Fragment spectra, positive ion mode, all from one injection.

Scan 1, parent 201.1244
DOMINANT (> 50 %): m/z 173.1284 [C8H17N2O2+ loss of CO]
MAJOR (15–50 %): m/z 153.1021 [C8H13N2O+ loss of CH4O2] 154.1056 165.0544 155.1178 [C8H15N2O+ loss of CH2O2]
MINOR (4–15 %): m/z 156.1016 [C8H14NO2+ loss of CH3NO] 126.0744 128.1075 [C7H14NO+ loss of C2H3NO2] 137.0597 [C8H9O2+ loss of CH8N2O] 89.8866 173.1490
TRACE (≤ 4 %): m/z 125.8976 125.9250 70.0487 102.0285 118.9401 179.8390 189.7854
Annotation: Composition C9H17N2O3+; not identified further. Class: Carboxylic acids and derivatives. Estimated probability 0.93. Elutes at 2.5 min.
Chance of each structure for C9H16N2O3 [M+H]+: 0.13 CC(C)CC1N=C(O)C(CO)N=C1O; 0.08 Cyclo-(Ile-Ser), CCC(C)C1NC(=O)C(CO)NC1=O; 0.04 3-[(1R)-1-hydroxyethyl]-6-propan-2-ylpiperazine-2,5-dione, CC(C)C1NC(=O)C(C(C)O)NC1=O; 0.75 other

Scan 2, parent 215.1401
DOMINANT (> 50 %): m/z 169.1339 [C9H17N2O+ loss of CH2O2]
MAJOR (15–50 %): m/z 141.1026 [C7H13N2O+ loss of C3H6O2]
MINOR (4–15 %): m/z 187.1443 [C9H19N2O2+ loss of CO] 95.0859 [C7H11+] 141.1391 [C8H17N2+ loss of C2H2O3] 153.1029 [C8H13N2O+ loss of C2H6O2]
TRACE (≤ 4 %): m/z 141.0665 202.2441 113.0713 170.1369 173.1407 143.8813 199.1571 118.9992 152.1079
Annotation: Tentative composition C10H19N2O3+. Estimated probability 0.68. Elutes at 2.9 min.
Chance of each structure for C10H18N2O3 [M+H]+: 0.08 Dethiobiotin, CC1NC(=O)NC1CCCCCC(=O)O; 0.06 3-butan-2-yl-6-(1-hydroxyethyl)piperazine-2,5-dione, CCC(C)C1NC(=O)C(C(C)O)NC1=O (in silico); 0.04 CC(C)CC1NC(=O)C(C(C)O)NC1=O; 0.82 other

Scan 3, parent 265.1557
DOMINANT (> 50 %): m/z 166.0868 [C9H12NO2+ loss of C5H9NO]
MAJOR (15–50 %): m/z 138.0920 [C8H12NO+]
MINOR (4–15 %): m/z 120.0813 [C8H10N+] 219.1504 [C13H19N2O+ loss of CH2O2] 202.2403 257.1959 224.1281 [C12H18NO3+ loss of C2H3N] 252.0899 199.1810 173.1525 127.0441 89.8848 257.1032 72.9067 139.0955 171.8619 226.0749 115.9571 223.9246 68.9260 239.0453 236.1985
Annotation: Composition C14H21N2O3+; not identified further. Estimated probability 0.98. Elutes at 5.3 min.

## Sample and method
Organism listed for the study: Actinobacteria
Project: Awakening ancient polar Actinobacteria: diversity, evolution and specialized metabolite potential
Repository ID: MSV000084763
